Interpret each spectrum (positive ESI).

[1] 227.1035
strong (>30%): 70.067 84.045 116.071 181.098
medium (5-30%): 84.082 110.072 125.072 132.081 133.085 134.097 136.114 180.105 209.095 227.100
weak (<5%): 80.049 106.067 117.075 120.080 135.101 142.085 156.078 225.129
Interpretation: The ion is C10H15N2O4+. Likely class: Carboxylic acids and derivatives. Confidence 1.00. RT = 35 s.
Peak assignments: m/z 70.067 C4H8N+; m/z 80.049 C5H6N+; m/z 84.045 C4H6NO+; m/z 84.082 C5H10N+; m/z 106.067 C7H8N+; m/z 116.071 C5H10NO2+; m/z 125.072 C6H9N2O+; m/z 132.081 C9H10N+; m/z 134.097 C9H12N+; m/z 136.114 C9H14N+; m/z 181.098 C9H13N2O2+; m/z 209.095 C10H13N2O3+

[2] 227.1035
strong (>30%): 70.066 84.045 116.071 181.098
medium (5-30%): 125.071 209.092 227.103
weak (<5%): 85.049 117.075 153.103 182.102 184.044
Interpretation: [M+H]+, C10H14N2O4, O=C1CCC(C(=O)N2CCCC2C(=O)O)N1, PyroGlu-Pro [level 2]. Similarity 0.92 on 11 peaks. RT = 38 s.
Peak assignments: m/z 70.066 C4H8N+ pyrrolinium (proline/pyrrolidine immonium); m/z 84.045 C4H6NO+; m/z 116.071 C5H10NO2+; m/z 181.098 C9H13N2O2+; m/z 209.092 C10H13N2O3+; m/z 227.103 C10H15N2O4+ (precursor)

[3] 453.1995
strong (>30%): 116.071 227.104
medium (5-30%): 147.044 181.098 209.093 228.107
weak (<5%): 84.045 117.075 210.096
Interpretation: The ion is C20H29N4O8+. Confidence 0.93. RT = 38 s.
Peak assignments: m/z 84.045 C4H6NO+; m/z 116.071 C5H10NO2+; m/z 147.044 C9H7O2+; m/z 181.098 C9H13N2O2+; m/z 209.093 C10H13N2O3+; m/z 227.104 C10H15N2O4+

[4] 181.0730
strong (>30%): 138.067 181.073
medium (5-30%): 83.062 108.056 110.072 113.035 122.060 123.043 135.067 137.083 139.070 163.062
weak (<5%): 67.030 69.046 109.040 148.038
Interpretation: Neutral formula C7H8N4O2 ([M+H]+); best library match Theobromine, SMILES c12c(=O)[nH]c(=O)n(C)c1ncn2C. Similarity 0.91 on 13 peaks. RT = 43 s.
Peak assignments: m/z 67.030 C3H3N2+; m/z 69.046 C3H5N2+; m/z 83.062 C4H7N2+; m/z 108.056 C5H6N3+; m/z 109.040 C5H5N2O+; m/z 110.072 C5H8N3+; m/z 113.035 C4H5N2O2+; m/z 135.067 C6H7N4+; m/z 137.083 C6H9N4+; m/z 138.067 C6H8N3O+; m/z 163.062 C7H7N4O+; m/z 181.073 C7H9N4O2+ (precursor)

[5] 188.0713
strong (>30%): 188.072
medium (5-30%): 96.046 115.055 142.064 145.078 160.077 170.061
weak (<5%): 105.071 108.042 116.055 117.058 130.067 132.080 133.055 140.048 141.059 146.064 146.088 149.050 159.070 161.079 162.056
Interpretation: The ion is C11H10NO2+. May be an in-source fragment. Confidence 0.99. RT = 45 s.
Peak assignments: m/z 96.046 C5H6NO+; m/z 105.071 C8H9+; m/z 115.055 C9H7+; m/z 130.067 C9H8N+; m/z 160.077 C10H10NO+; m/z 162.056 C9H8NO2+; m/z 170.061 C11H8NO+; m/z 188.072 C11H10NO2+ (precursor)

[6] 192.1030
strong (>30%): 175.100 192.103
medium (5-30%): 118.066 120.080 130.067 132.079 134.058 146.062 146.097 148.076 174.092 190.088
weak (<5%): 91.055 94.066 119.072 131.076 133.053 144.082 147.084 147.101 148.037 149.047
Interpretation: The ion is C11H14NO2+. Confidence 0.98. RT = 46 s.
Peak assignments: m/z 91.055 C7H7+; m/z 94.066 C6H8N+; m/z 118.066 C8H8N+; m/z 130.067 C9H8N+; m/z 144.082 C10H10N+; m/z 146.062 C9H8NO+; m/z 146.097 C10H12N+; m/z 148.076 C9H10NO+; m/z 174.092 C11H12NO+; m/z 192.103 C11H14NO2+ (precursor)

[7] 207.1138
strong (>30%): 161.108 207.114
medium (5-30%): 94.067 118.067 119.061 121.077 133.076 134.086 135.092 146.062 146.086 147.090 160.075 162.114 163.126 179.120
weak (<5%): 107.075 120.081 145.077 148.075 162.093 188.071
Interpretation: C11H15N2O2+; most likely C11H14N2O2 as [M+H]+. No structure assigned. Confidence 0.96. RT = 48 s.
Peak assignments: m/z 94.067 C6H8N+; m/z 118.067 C8H8N+; m/z 119.061 C7H7N2+; m/z 120.081 C8H10N+; m/z 121.077 C7H9N2+; m/z 133.076 C8H9N2+; m/z 135.092 C8H11N2+; m/z 145.077 C9H9N2+; m/z 146.062 C9H8NO+; m/z 161.108 C10H13N2+; m/z 162.093 C10H12NO+; m/z 179.120 C10H15N2O+; m/z 207.114 C11H15N2O2+ (precursor)

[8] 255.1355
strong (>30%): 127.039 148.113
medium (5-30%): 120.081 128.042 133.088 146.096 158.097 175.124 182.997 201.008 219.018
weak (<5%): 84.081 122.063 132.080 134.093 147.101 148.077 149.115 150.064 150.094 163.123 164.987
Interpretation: The ion is C12H19N2O4+. Another ion of the same compound would help confirm this. Confidence 0.97. RT = 50 s.
Peak assignments: m/z 84.081 C5H10N+; m/z 120.081 C8H10N+; m/z 127.039 C6H7O3+; m/z 146.096 C10H12N+; m/z 148.077 C9H10NO+; m/z 148.113 C10H14N+; m/z 150.094 C9H12NO+; m/z 158.097 C11H12N+; m/z 175.124 C11H15N2+

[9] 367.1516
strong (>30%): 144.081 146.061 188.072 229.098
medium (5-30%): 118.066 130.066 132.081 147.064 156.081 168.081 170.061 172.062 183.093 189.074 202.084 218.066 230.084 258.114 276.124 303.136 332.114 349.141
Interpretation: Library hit: 1-beta-D-Glucopyranosyl-L-tryptophan; C17H22N2O7; [M+H]+; NC(Cc1cn(C2OC(CO)C(O)C(O)C2O)c2ccccc12)C(=O)O. RT = 52 s.
Peak assignments: m/z 118.066 C8H8N+; m/z 130.066 C9H8N+ indolylmethyl (quinolinium); m/z 132.081 C9H10N+; m/z 144.081 C10H10N+; m/z 146.061 C9H8NO+; m/z 156.081 C11H10N+; m/z 168.081 C12H10N+; m/z 170.061 C11H8NO+; m/z 172.062 C7H10NO4+; m/z 183.093 C12H11N2+; m/z 188.072 C11H10NO2+; m/z 218.066 C8H12NO6+; m/z 229.098 C13H13N2O2+; m/z 230.084 C13H12NO3+; m/z 258.114 C15H16NO3+; m/z 276.124 C15H18NO4+; m/z 303.136 C16H19N2O4+; m/z 332.114 C17H18NO6+

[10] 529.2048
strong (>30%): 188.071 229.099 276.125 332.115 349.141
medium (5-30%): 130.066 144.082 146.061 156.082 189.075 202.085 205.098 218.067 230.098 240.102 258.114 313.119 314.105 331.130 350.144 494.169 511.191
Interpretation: C23H33N2O12+; most likely C23H32N2O12 as [M+H]+. No structure assigned. Confidence 1.00. RT = 54 s.
Peak assignments: m/z 130.066 C9H8N+; m/z 144.082 C10H10N+; m/z 146.061 C9H8NO+; m/z 156.082 C11H10N+; m/z 188.071 C11H10NO2+; m/z 205.098 C11H13N2O2+; m/z 218.067 C8H12NO6+; m/z 229.099 C13H13N2O2+; m/z 230.098 C17H12N+; m/z 240.102 C15H14NO2+; m/z 258.114 C15H16NO3+; m/z 276.125 C15H18NO4+; m/z 331.130 C17H19N2O5+; m/z 332.115 C17H18NO6+; m/z 349.141 C17H21N2O6+; m/z 494.169 C23H28NO11+; m/z 511.191 C23H31N2O11+

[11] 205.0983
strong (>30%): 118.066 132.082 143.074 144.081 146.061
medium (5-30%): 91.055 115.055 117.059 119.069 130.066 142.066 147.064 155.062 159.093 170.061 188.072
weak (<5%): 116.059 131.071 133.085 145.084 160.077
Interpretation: Neutral formula C11H12N2O2 ([M+H]+); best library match Tryptophan, SMILES c1cccc2c(CC(N)C(=O)O)c[nH]c12. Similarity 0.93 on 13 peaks. RT = 56 s.
Peak assignments: m/z 91.055 C7H7+; m/z 115.055 C9H7+; m/z 118.066 C8H8N+; m/z 130.066 C9H8N+ indolylmethyl (quinolinium); m/z 132.082 C9H10N+; m/z 142.066 C10H8N+; m/z 144.081 C10H10N+; m/z 146.061 C9H8NO+; m/z 159.093 C10H11N2+ tryptophan immonium; m/z 170.061 C11H8NO+; m/z 188.072 C11H10NO2+

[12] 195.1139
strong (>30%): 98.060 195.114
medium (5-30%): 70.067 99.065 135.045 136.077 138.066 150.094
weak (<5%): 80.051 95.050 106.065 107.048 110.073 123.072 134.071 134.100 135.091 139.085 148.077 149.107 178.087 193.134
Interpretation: The ion is C10H15N2O2+. Confidence 1.00. RT = 56 s.
Peak assignments: m/z 98.060 C5H8NO+; m/z 135.045 C8H7O2+; m/z 136.077 C8H10NO+; m/z 150.094 C9H12NO+; m/z 178.087 C10H12NO2+; m/z 195.114 C10H15N2O2+ (precursor)

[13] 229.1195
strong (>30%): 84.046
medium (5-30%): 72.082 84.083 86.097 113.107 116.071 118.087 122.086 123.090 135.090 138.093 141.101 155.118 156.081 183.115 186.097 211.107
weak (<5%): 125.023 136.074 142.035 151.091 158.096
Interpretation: The ion is C10H17N2O4+. Likely class: Carboxylic acids and derivatives. Confidence 1.00. RT = 59 s.
Peak assignments: m/z 72.082 C4H10N+; m/z 84.046 C4H6NO+; m/z 86.097 C5H12N+; m/z 113.107 C6H13N2+; m/z 116.071 C5H10NO2+; m/z 118.087 C5H12NO2+; m/z 125.023 C6H5O3+; m/z 138.093 C8H12NO+; m/z 155.118 C8H15N2O+; m/z 183.115 C9H15N2O2+
Structure candidates for C10H16N2O4 [M+H]+, most likely first: 3-(3,6-dioxo-5-propan-2-ylpiperazin-2-yl)propanoic acid, CC(C)C1NC(=O)C(CCC(=O)O)NC1=O (18%); Pyroglutamylvaline, CC(C)C(NC(=O)C1CCC(=O)N1)C(=O)O (13%); not listed (69%)

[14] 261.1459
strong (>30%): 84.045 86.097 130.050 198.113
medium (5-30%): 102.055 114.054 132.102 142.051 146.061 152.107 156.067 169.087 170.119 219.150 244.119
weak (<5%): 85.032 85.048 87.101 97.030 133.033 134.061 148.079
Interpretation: Formula C11H20N2O5, ion [M+H]+. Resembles gamma-Glutamylleucine (CC(C)CC(NC(=O)CCC(N)C(=O)O)C(=O)O) but not peak for peak; possibly an isomer. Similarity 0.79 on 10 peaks. RT = 69 s.
Peak assignments: m/z 84.045 C4H6NO+; m/z 86.097 C5H12N+; m/z 130.050 C5H8NO3+; m/z 132.102 C6H14NO2+; m/z 142.051 C6H8NO3+; m/z 152.107 C9H14NO+; m/z 170.119 C9H16NO2+; m/z 198.113 C10H16NO3+

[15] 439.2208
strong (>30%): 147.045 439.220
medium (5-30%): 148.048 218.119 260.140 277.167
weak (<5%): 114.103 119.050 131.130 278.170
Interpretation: C20H31N4O7+; most likely C20H30N4O7 as [M+H]+. No structure assigned. Confidence 0.98. RT = 69 s.
Peak assignments: m/z 114.103 C5H12N3+; m/z 147.045 C9H7O2+; m/z 218.119 C13H16NO2+; m/z 260.140 C14H18N3O2+; m/z 277.167 C14H21N4O2+; m/z 439.220 C20H31N4O7+ (precursor)
Structure candidates for C20H30N4O7 [M+H]+, most likely first: N=C(N)NCCCCNC(=O)C=Cc1ccc(OC2OC(CO)C(O)C(O)C2O)cc1 (in silico) (21%); not listed (79%)

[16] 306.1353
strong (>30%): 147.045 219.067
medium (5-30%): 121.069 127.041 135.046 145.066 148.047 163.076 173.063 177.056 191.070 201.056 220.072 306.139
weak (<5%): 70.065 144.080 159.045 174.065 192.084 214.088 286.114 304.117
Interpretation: The ion is C16H20NO5+. Confidence 1.00. RT = 73 s.
Peak assignments: m/z 70.065 C4H8N+; m/z 127.041 C6H7O3+; m/z 135.046 C8H7O2+; m/z 145.066 C10H9O+; m/z 147.045 C9H7O2+; m/z 159.045 C10H7O2+; m/z 163.076 C10H11O2+; m/z 177.056 C10H9O3+; m/z 191.070 C11H11O3+; m/z 201.056 C12H9O3+; m/z 219.067 C12H11O4+; m/z 306.139 C16H20NO5+ (precursor)

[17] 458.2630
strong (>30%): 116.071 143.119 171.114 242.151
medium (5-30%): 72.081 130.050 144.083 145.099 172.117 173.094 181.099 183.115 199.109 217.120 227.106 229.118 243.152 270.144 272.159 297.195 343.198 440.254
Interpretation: C20H36N5O7+; most likely C20H35N5O7 as [M+H]+. No structure assigned. Confidence 0.97. RT = 74 s.
Peak assignments: m/z 72.081 C4H10N+; m/z 116.071 C5H10NO2+; m/z 130.050 C5H8NO3+; m/z 143.119 C7H15N2O+; m/z 144.083 C10H10N+; m/z 145.099 C6H13N2O2+; m/z 171.114 C8H15N2O2+; m/z 173.094 C7H13N2O3+; m/z 181.099 C9H13N2O2+; m/z 183.115 C9H15N2O2+; m/z 199.109 C9H15N2O3+; m/z 217.120 C9H17N2O4+; m/z 227.106 C10H15N2O4+; m/z 242.151 C11H20N3O3+; m/z 272.159 C7H22N5O6+; m/z 343.198 C15H27N4O5+; m/z 440.254 C20H34N5O6+

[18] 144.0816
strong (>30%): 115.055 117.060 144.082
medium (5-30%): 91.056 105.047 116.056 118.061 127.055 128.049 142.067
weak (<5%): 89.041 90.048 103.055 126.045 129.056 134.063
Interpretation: The ion is C10H10N+. Confidence 1.00. RT = 75 s.
Peak assignments: m/z 91.056 C7H7+; m/z 103.055 C8H7+; m/z 115.055 C9H7+; m/z 127.055 C10H7+; m/z 128.049 C9H6N+; m/z 144.082 C10H10N+ (precursor)

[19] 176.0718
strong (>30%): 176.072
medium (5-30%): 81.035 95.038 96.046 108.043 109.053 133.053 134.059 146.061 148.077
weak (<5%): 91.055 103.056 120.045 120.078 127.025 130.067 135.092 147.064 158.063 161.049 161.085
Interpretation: The ion is C10H10NO2+. Confidence 0.99. RT = 79 s.
Peak assignments: m/z 81.035 C5H5O+; m/z 91.055 C7H7+; m/z 96.046 C5H6NO+; m/z 103.056 C8H7+; m/z 120.045 C7H6NO+; m/z 130.067 C9H8N+; m/z 146.061 C9H8NO+; m/z 148.077 C9H10NO+; m/z 176.072 C10H10NO2+ (precursor)

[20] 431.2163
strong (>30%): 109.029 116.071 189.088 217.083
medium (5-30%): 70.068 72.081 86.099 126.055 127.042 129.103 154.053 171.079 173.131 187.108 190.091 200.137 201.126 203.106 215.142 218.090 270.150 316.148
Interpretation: C18H31N4O8+; most likely C18H30N4O8 as [M+H]+. No structure assigned. Confidence 0.92. RT = 80 s.
Peak assignments: m/z 72.081 C4H10N+; m/z 109.029 C6H5O2+; m/z 116.071 C5H10NO2+; m/z 126.055 C6H8NO2+; m/z 129.103 C6H13N2O+; m/z 171.079 C7H11N2O3+; m/z 173.131 C8H17N2O2+; m/z 187.108 C8H15N2O3+; m/z 189.088 C7H13N2O4+; m/z 201.126 C9H17N2O3+; m/z 215.142 C10H19N2O3+; m/z 217.083 C8H13N2O5+; m/z 270.150 C17H20NO2+

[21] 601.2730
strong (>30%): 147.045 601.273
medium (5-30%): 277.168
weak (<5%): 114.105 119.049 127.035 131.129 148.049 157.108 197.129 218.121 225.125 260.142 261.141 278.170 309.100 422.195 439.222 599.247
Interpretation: C26H41N4O12+; most likely C26H40N4O12 as [M+H]+. No structure assigned. Confidence 0.92. RT = 81 s.
Peak assignments: m/z 131.129 C5H15N4+; m/z 147.045 C9H7O2+; m/z 218.121 C13H16NO2+; m/z 260.142 C14H18N3O2+; m/z 277.168 C14H21N4O2+; m/z 601.273 C26H41N4O12+ (precursor)
Structure candidates for C26H40N4O12 [M+H]+, most likely first: N=C(N)NCCCCNC(=O)C=Cc1ccc(OC2OC(CO)C(O)C(O)C2OC2OC(CO)C(O)C(O)C2O)cc1 (in silico) (16%); N=C(N)NCCCCNC(=O)C=Cc1ccc(OC2OC(CO)C(OC3OC(CO)C(O)C(O)C3O)C(O)C2O)cc1 (in silico) (5%); N=C(N)NCCCCNC(=O)C=Cc1ccc(OC2OC(COC3OC(CO)C(O)C(O)C3O)C(O)C(O)C2O)cc1 (in silico) (3%); not listed (76%)

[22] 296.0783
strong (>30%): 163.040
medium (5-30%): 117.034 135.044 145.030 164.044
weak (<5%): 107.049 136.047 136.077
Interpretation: The ion is C13H14NO7+. Confidence 1.00. RT = 84 s.
Peak assignments: m/z 117.034 C8H5O+; m/z 135.044 C8H7O2+; m/z 145.030 C9H5O2+; m/z 163.040 C9H7O3+

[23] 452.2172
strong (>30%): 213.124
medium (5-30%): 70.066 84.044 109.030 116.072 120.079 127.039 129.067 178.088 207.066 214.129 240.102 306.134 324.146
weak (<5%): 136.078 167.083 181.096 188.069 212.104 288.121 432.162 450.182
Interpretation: C20H30N5O7+; most likely C20H29N5O7 as [M+H]+. No structure assigned. Likely class: Polypeptides. Confidence 0.92. RT = 88 s.
Peak assignments: m/z 70.066 C4H8N+; m/z 109.030 C6H5O2+; m/z 116.072 C5H10NO2+; m/z 127.039 C6H7O3+; m/z 129.067 C5H9N2O2+; m/z 136.078 C8H10NO+; m/z 167.083 C8H11N2O2+; m/z 178.088 C10H12NO2+; m/z 207.066 C11H11O4+; m/z 212.104 C9H14N3O3+; m/z 213.124 C10H17N2O3+
Structure candidates for C20H29N5O7 [M+H]+, most likely first: NC(=O)CCC(NC(=O)C1CCC(=O)N1)C(=O)N1CCCC1C(=O)N1CCCC1C(=O)O (in silico) (21%); not listed (79%)

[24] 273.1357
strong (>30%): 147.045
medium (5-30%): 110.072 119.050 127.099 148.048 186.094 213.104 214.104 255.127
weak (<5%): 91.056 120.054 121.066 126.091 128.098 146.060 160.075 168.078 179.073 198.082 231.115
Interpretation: Level 3: related to the [M+H]+ ion of Coumaroyl agmatine, NC(N)=NCCCCNC(=O)C=Cc1ccc(O)cc1, with -H4 (-4.0313 Da). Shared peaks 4, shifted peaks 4. Ion C14H17N4O2+, neutral C14H16N4O2. The formula is firmer than the structure. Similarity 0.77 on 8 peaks. RT = 92 s.
Peak assignments: m/z 91.056 C7H7+; m/z 110.072 C5H8N3+; m/z 119.050 C8H7O+; m/z 127.099 C5H11N4+; m/z 147.045 C9H7O2+; m/z 213.104 C13H13N2O+; m/z 231.115 C13H15N2O2+

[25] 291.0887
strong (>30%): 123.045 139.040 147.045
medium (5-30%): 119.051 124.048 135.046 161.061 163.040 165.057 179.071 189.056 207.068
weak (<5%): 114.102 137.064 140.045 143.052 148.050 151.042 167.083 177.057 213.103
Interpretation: C15H14O6, seen as [M+H]+. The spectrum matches epicatechin, c1(O)cc(O)cc2c1CC(O)C(c1ccc(O)c(O)c1)O2 (MSI level 2). The spectrum does not separate it from 3`,4,4`,5,7-Pentahydroxyflavan (Oc1cc(O)c2c(c1)OC(c1ccc(O)c(O)c1)CC2O). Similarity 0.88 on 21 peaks. RT = 105 s.
Peak assignments: m/z 119.051 C8H7O+; m/z 123.045 C7H7O2+; m/z 135.046 C8H7O2+; m/z 139.040 C7H7O3+; m/z 147.045 C9H7O2+; m/z 151.042 C8H7O3+; m/z 161.061 C10H9O2+; m/z 163.040 C9H7O3+; m/z 165.057 C9H9O3+; m/z 177.057 C10H9O3+; m/z 179.071 C10H11O3+; m/z 189.056 C11H9O3+; m/z 207.068 C11H11O4+

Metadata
Source given for the study: food fermentation metagenome
Mass spectrometer: maXis
Preparation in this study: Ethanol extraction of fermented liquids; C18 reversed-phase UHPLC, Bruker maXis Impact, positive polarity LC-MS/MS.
Setting: beverage
Extract: ethanol
Food ontology: complex
Method: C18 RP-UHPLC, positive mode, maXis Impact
Material: Beer
Project: GFOP - Food - Plate3 fermentedLQ
Repository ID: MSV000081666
